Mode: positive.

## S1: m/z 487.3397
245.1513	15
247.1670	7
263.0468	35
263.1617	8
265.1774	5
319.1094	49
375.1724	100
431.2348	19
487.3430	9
Unknown. Eluted at 396 s.

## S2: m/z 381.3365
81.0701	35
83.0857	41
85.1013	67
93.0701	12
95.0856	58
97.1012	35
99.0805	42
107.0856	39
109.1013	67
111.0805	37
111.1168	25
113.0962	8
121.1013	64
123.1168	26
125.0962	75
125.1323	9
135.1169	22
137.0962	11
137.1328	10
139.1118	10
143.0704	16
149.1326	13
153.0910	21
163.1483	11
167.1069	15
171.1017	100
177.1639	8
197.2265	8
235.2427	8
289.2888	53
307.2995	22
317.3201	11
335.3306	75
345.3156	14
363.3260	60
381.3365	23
The ion is C24H45O3+. Eluted at 425 s.
Peaks:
  81.0701 = C6H9+
  83.0857 = C6H11+
  85.1013 = C6H13+
  93.0701 = C7H9+
  95.0856 = C7H11+
  97.1012 = C7H13+
  99.0805 = C6H11O+
  107.0856 = C8H11+
  109.1013 = C8H13+
  111.0805 = C7H11O+
  111.1168 = C8H15+
  113.0962 = C7H13O+
  121.1013 = C9H13+
  123.1168 = C9H15+
  125.0962 = C8H13O+
  125.1323 = C9H17+
  135.1169 = C10H15+
  137.0962 = C9H13O+
  137.1328 = C10H17+
  139.1118 = C9H15O+
  143.0704 = C7H11O3+
  149.1326 = C11H17+
  153.0910 = C9H13O2+
  163.1483 = C12H19+
  167.1069 = C10H15O2+
  171.1017 = C9H15O3+
  177.1639 = C13H21+
  197.2265 = C14H29+
  235.2427 = C17H31+
  289.2888 = C21H37+ (C3H8O3 lost)
  307.2995 = C21H39O+ (C3H6O2 lost)
  317.3201 = C23H41+ (CH2O2 + H2O lost)
  335.3306 = C23H43O+ (CH2O2 lost)
  345.3156 = C24H41O+ (2 H2O lost)
  363.3260 = C24H43O2+ (H2O lost)
  381.3365 = C24H45O3+ precursor

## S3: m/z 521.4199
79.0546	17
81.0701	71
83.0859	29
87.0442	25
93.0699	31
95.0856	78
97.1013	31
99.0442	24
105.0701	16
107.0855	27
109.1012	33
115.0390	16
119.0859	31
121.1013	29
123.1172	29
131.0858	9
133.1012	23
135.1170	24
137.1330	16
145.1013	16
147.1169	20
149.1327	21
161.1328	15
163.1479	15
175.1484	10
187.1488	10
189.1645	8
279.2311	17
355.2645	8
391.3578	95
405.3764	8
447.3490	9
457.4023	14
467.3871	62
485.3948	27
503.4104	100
C32H57O5+ fits the precursor and fragments; [M+H]+ of C32H56O5. Structure not assigned. Eluted at 424 s.
Peaks:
  79.0546 = C6H7+
  81.0701 = C6H9+
  83.0859 = C6H11+
  87.0442 = C4H7O2+
  93.0699 = C7H9+
  95.0856 = C7H11+
  97.1013 = C7H13+
  99.0442 = C5H7O2+
  105.0701 = C8H9+
  107.0855 = C8H11+
  109.1012 = C8H13+
  115.0390 = C5H7O3+
  119.0859 = C9H11+
  121.1013 = C9H13+
  123.1172 = C9H15+
  131.0858 = C10H11+
  133.1012 = C10H13+
  135.1170 = C10H15+
  137.1330 = C10H17+
  145.1013 = C11H13+
  147.1169 = C11H15+
  149.1327 = C11H17+
  161.1328 = C12H17+
  163.1479 = C12H19+
  175.1484 = C13H19+
  187.1488 = C14H19+
  189.1645 = C14H21+
  279.2311 = C18H31O2+
  391.3578 = C26H47O2+
  447.3490 = C28H47O4+ (C4H10O lost)
  457.4023 = C31H53O2+ (CH2O2 + H2O lost)
  467.3871 = C32H51O2+ (3 H2O lost)
  503.4104 = C32H55O4+ (H2O lost)

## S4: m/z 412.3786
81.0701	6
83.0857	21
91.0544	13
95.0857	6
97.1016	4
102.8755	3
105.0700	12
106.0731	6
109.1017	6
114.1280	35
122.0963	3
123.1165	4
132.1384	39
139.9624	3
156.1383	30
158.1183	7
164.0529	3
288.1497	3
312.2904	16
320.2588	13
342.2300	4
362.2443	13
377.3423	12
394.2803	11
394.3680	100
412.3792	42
C25H50NO3+; most likely C25H49NO3 as [M+H]+. No structure assigned. Eluted at 417 s.
Peaks:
  81.0701 = C6H9+
  83.0857 = C6H11+
  91.0544 = C7H7+
  95.0857 = C7H11+
  105.0700 = C8H9+
  109.1017 = C8H13+
  114.1280 = C7H16N+
  132.1384 = C7H18NO+
  156.1383 = C9H18NO+
  158.1183 = C8H16NO2+
  312.2904 = C19H38NO2+
  377.3423 = C25H45O2+ (H2O + NH3 lost)
  394.3680 = C25H48NO2+ (H2O lost)
  412.3792 = C25H50NO3+ precursor

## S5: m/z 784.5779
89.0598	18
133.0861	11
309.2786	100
C40H82NO13+; most likely C40H78O13 as [M+NH4]+. No structure assigned. Eluted at 400 s.
Peaks:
  89.0598 = C4H9O2+
  133.0861 = C6H13O3+
  309.2786 = C20H37O2+
Chance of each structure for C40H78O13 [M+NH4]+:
  CCCCCCCCC=CCCCCCCCC(=O)OCCOCCOCCOCCOCCOCCOCCOCCOCCOCCOCCO (in silico): 0.20
  not listed: 0.80

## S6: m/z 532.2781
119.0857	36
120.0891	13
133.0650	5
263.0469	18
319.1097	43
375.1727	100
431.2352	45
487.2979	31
Not annotated. Eluted at 389 s.

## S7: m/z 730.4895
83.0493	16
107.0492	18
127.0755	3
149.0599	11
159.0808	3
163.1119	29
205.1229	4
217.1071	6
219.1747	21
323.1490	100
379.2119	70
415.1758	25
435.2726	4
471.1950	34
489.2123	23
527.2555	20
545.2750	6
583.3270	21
C42H68NO9+; most likely C42H64O9 as [M+NH4]+. No structure assigned. Class: Benzene and substituted derivatives. Eluted at 413 s.
Peaks:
  83.0493 = C5H7O+
  107.0492 = C7H7O+
  149.0599 = C9H9O2+
  163.1119 = C11H15O+
  217.1071 = C10H17O5+
  219.1747 = C15H23O+
  323.1490 = C17H23O6+
  379.2119 = C21H31O6+
  415.1758 = C23H27O7+
  435.2726 = C25H39O6+
  489.2123 = C26H33O9+
  545.2750 = C30H41O9+
Chance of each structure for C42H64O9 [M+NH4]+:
  CCC(=O)OCC(CO)(COC(=O)CCc1cc(C(C)(C)C)c(O)c(C(C)(C)C)c1)COC(=O)CCc1cc(C(C)(C)C)c(O)c(C(C)(C)C)c1 (in silico): 0.12
  CC(C)(C)c1cc(CCC(=O)OCC(CO)(COCC2CO2)COC(=O)CCc2cc(C(C)(C)C)c(O)c(C(C)(C)C)c2)cc(C(C)(C)C)c1O (in silico): 0.08
  not listed: 0.80

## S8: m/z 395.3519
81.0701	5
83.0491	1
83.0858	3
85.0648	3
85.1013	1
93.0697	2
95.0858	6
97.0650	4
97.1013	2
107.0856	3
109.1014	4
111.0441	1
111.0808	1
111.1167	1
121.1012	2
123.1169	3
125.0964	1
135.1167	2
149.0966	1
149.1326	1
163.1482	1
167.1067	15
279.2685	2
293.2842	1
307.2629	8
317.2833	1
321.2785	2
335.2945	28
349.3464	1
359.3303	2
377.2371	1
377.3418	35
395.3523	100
The ion is C25H47O3+. Eluted at 418 s.
Peaks:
  81.0701 = C6H9+
  83.0858 = C6H11+
  85.0648 = C5H9O+
  93.0697 = C7H9+
  95.0858 = C7H11+
  97.0650 = C6H9O+
  97.1013 = C7H13+
  107.0856 = C8H11+
  109.1014 = C8H13+
  121.1012 = C9H13+
  123.1169 = C9H15+
  135.1167 = C10H15+
  167.1067 = C10H15O2+
  279.2685 = C19H35O+
  307.2629 = C20H35O2+ (C5H12O lost)
  321.2785 = C21H37O2+ (C4H10O lost)
  335.2945 = C22H39O2+ (C3H8O lost)
  359.3303 = C25H43O+ (2 H2O lost)
  377.3418 = C25H45O2+ (H2O lost)
  395.3523 = C25H47O3+ precursor

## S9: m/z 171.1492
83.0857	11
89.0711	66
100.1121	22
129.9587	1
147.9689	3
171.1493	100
C9H19N2O+; most likely C9H18N2O as [M+H]+. No structure assigned. Eluted at 419 s.
Peaks:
  83.0857 = C6H11+ (C3H8N2O lost)
  89.0711 = C3H9N2O+ (C6H10 lost)
  100.1121 = C6H14N+ (C3H5NO lost)
  171.1493 = C9H19N2O+ precursor
Chance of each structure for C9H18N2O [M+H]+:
  1-Cyclohexyl-3-ethylurea, CCNC(=O)NC1CCCCC1: 0.24
  2-amino-N-cyclohexylpropanamide, CC(N)C(=O)NC1CCCCC1: 0.07
  not listed: 0.69

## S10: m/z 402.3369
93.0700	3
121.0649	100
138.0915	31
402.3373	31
C26H44NO2+; most likely C26H43NO2 as [M+H]+. No structure assigned. Class: Phenols. Eluted at 392 s.
Peaks:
  121.0649 = C8H9O+
  138.0915 = C8H12NO+
  402.3373 = C26H44NO2+ precursor

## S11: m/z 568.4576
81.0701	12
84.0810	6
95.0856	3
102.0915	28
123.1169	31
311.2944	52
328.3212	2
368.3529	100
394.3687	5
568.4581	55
The ion is C33H62NO6+. Class: Fatty Acyls. Eluted at 385 s.
Peaks:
  81.0701 = C6H9+
  84.0810 = C5H10N+
  102.0915 = C5H12NO+
  123.1169 = C9H15+
  311.2944 = C20H39O2+
  368.3529 = C23H46NO2+
  394.3687 = C25H48NO2+
  568.4581 = C33H62NO6+ precursor

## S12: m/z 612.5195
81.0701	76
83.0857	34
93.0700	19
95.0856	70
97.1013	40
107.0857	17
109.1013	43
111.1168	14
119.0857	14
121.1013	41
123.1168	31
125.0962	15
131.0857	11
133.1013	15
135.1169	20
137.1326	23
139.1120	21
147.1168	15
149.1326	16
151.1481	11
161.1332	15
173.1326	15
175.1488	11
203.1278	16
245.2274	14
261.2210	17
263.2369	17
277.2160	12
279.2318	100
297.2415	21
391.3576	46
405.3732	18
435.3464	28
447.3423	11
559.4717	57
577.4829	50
C36H70NO6+; most likely C36H66O6 as [M+NH4]+. No structure assigned. Eluted at 430 s.
Peaks:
  81.0701 = C6H9+
  83.0857 = C6H11+
  93.0700 = C7H9+
  95.0856 = C7H11+
  97.1013 = C7H13+
  107.0857 = C8H11+
  109.1013 = C8H13+
  111.1168 = C8H15+
  119.0857 = C9H11+
  121.1013 = C9H13+
  123.1168 = C9H15+
  125.0962 = C8H13O+
  131.0857 = C10H11+
  133.1013 = C10H13+
  135.1169 = C10H15+
  137.1326 = C10H17+
  139.1120 = C9H15O+
  147.1168 = C11H15+
  149.1326 = C11H17+
  151.1481 = C11H19+
  161.1332 = C12H17+
  173.1326 = C13H17+
  175.1488 = C13H19+
  203.1278 = C10H19O4+
  245.2274 = C18H29+
  261.2210 = C18H29O+
  263.2369 = C18H31O+
  277.2160 = C18H29O2+
  279.2318 = C18H31O2+
  297.2415 = C18H33O3+
  391.3576 = C26H47O2+
  405.3732 = C27H49O2+
  559.4717 = C36H63O4+ (2 H2O + NH3 lost)
  577.4829 = C36H65O5+ (H2O + NH3 lost)

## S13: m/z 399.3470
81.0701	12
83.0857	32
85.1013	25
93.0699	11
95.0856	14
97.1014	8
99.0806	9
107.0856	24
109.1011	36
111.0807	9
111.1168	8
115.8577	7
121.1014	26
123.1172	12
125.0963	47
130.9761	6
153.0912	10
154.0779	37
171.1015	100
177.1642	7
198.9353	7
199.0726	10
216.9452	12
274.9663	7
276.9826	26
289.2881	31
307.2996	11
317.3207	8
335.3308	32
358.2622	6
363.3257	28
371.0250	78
C24H47O4+; most likely C24H46O4 as [M+H]+. No structure assigned. Eluted at 427 s.
Peaks:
  81.0701 = C6H9+
  83.0857 = C6H11+
  85.1013 = C6H13+
  93.0699 = C7H9+
  95.0856 = C7H11+
  97.1014 = C7H13+
  99.0806 = C6H11O+
  107.0856 = C8H11+
  109.1011 = C8H13+
  111.0807 = C7H11O+
  111.1168 = C8H15+
  121.1014 = C9H13+
  123.1172 = C9H15+
  125.0963 = C8H13O+
  153.0912 = C9H13O2+
  171.1015 = C9H15O3+
  177.1642 = C13H21+
  289.2881 = C21H37+
  307.2996 = C21H39O+ (C3H8O3 lost)
  317.3207 = C23H41+ (CH6O4 lost)
  335.3308 = C23H43O+ (CH2O2 + H2O lost)
  363.3257 = C24H43O2+ (2 H2O lost)

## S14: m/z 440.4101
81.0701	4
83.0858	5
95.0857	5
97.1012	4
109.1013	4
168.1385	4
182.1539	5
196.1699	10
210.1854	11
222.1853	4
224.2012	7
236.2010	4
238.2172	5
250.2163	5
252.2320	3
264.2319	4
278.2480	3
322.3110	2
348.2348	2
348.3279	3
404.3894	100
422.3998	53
C27H54NO3+; most likely C27H53NO3 as [M+H]+. No structure assigned. Eluted at 391 s.
Peaks:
  81.0701 = C6H9+
  83.0858 = C6H11+
  95.0857 = C7H11+
  97.1012 = C7H13+
  182.1539 = C11H20NO+
  196.1699 = C12H22NO+
  210.1854 = C13H24NO+
  222.1853 = C14H24NO+
  224.2012 = C14H26NO+
  236.2010 = C15H26NO+
  238.2172 = C15H28NO+
  404.3894 = C27H50NO+ (2 H2O lost)
  422.3998 = C27H52NO2+ (H2O lost)

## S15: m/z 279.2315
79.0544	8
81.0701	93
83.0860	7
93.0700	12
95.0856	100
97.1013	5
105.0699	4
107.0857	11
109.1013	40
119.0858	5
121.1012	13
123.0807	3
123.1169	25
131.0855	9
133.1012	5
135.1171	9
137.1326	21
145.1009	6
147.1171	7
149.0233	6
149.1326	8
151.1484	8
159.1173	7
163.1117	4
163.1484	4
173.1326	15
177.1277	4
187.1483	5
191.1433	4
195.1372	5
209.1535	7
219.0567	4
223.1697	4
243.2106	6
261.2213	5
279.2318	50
C18H30O2, seen as [M+H]+: FA 18:3. Eluted at 401 s.
Peaks:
  79.0544 = C6H7+
  81.0701 = C6H9+
  83.0860 = C6H11+
  93.0700 = C7H9+
  95.0856 = C7H11+
  97.1013 = C7H13+
  105.0699 = C8H9+
  107.0857 = C8H11+
  109.1013 = C8H13+
  119.0858 = C9H11+
  121.1012 = C9H13+
  123.0807 = C8H11O+
  123.1169 = C9H15+
  131.0855 = C10H11+
  133.1012 = C10H13+
  135.1171 = C10H15+
  137.1326 = C10H17+
  145.1009 = C11H13+
  147.1171 = C11H15+
  149.1326 = C11H17+
  151.1484 = C11H19+
  163.1117 = C11H15O+
  163.1484 = C12H19+
  177.1277 = C12H17O+
  191.1433 = C13H19O+ (C5H12O lost)
  195.1372 = C12H19O2+ (C6H12 lost)
  209.1535 = C13H21O2+ (C5H10 lost)
  223.1697 = C14H23O2+ (C4H8 lost)
  243.2106 = C18H27+ (2 H2O lost)
  261.2213 = C18H29O+ (H2O lost)
  279.2318 = C18H31O2+ precursor

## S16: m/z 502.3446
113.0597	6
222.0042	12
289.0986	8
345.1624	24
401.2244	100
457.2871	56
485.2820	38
Unknown. Eluted at 419 s.

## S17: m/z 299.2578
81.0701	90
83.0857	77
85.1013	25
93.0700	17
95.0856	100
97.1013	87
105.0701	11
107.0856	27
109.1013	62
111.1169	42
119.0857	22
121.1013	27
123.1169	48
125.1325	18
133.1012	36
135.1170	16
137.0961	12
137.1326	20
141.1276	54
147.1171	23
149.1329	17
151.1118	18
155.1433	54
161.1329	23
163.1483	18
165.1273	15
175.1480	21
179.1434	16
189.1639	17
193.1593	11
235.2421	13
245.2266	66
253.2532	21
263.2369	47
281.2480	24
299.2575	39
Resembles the [M+H]+ spectrum of FA 18:2 (m/z 281.2475); the precursor differs by +H2O. Ion formula C18H35O3+. Likely change: water added: a hydrated form, or a less dehydrated ion of the same compound. The link is tentative. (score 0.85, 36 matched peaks). Eluted at 411 s.
Peaks:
  81.0701 = C6H9+
  83.0857 = C6H11+
  85.1013 = C6H13+
  93.0700 = C7H9+
  95.0856 = C7H11+
  97.1013 = C7H13+
  105.0701 = C8H9+
  107.0856 = C8H11+
  109.1013 = C8H13+
  111.1169 = C8H15+
  119.0857 = C9H11+
  121.1013 = C9H13+
  123.1169 = C9H15+
  125.1325 = C9H17+
  133.1012 = C10H13+
  135.1170 = C10H15+
  137.0961 = C9H13O+
  137.1326 = C10H17+
  141.1276 = C9H17O+
  147.1171 = C11H15+
  149.1329 = C11H17+
  151.1118 = C10H15O+
  155.1433 = C10H19O+
  161.1329 = C12H17+
  163.1483 = C12H19+
  245.2266 = C18H29+ (3 H2O lost)
  263.2369 = C18H31O+ (2 H2O lost)
  281.2480 = C18H33O2+ (H2O lost)
  299.2575 = C18H35O3+ precursor

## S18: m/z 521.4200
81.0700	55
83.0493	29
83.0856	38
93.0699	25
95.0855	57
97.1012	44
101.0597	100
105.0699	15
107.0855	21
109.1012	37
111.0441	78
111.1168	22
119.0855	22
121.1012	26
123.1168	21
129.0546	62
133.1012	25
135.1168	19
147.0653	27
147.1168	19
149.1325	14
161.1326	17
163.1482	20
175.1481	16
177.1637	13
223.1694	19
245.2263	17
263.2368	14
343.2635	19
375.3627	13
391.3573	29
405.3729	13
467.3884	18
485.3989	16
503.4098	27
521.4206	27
Best ion formula, uncertain: C32H57O5+. Eluted at 399 s.
Peaks:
  81.0700 = C6H9+
  83.0493 = C5H7O+
  83.0856 = C6H11+
  93.0699 = C7H9+
  95.0855 = C7H11+
  97.1012 = C7H13+
  101.0597 = C5H9O2+
  105.0699 = C8H9+
  107.0855 = C8H11+
  109.1012 = C8H13+
  111.0441 = C6H7O2+
  111.1168 = C8H15+
  119.0855 = C9H11+
  121.1012 = C9H13+
  123.1168 = C9H15+
  129.0546 = C6H9O3+
  133.1012 = C10H13+
  135.1168 = C10H15+
  147.0653 = C6H11O4+
  147.1168 = C11H15+
  149.1325 = C11H17+
  161.1326 = C12H17+
  163.1482 = C12H19+
  175.1481 = C13H19+
  177.1637 = C13H21+
  223.1694 = C14H23O2+
  245.2263 = C18H29+
  263.2368 = C18H31O+
  375.3627 = C26H47O+
  391.3573 = C26H47O2+
  405.3729 = C27H49O2+
  467.3884 = C32H51O2+ (3 H2O lost)
  485.3989 = C32H53O3+ (2 H2O lost)
  503.4098 = C32H55O4+ (H2O lost)
  521.4206 = C32H57O5+ precursor

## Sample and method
Organism: Homo sapiens
Mass spectrometer: Q Exactive
Extract: methanol-water (1:1)
Clinical group: no disease reported
Material: tooth powder
Method: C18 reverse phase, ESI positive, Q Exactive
Dataset: phase2 1000 teeth
Tags: Teeth, Stains
Accession: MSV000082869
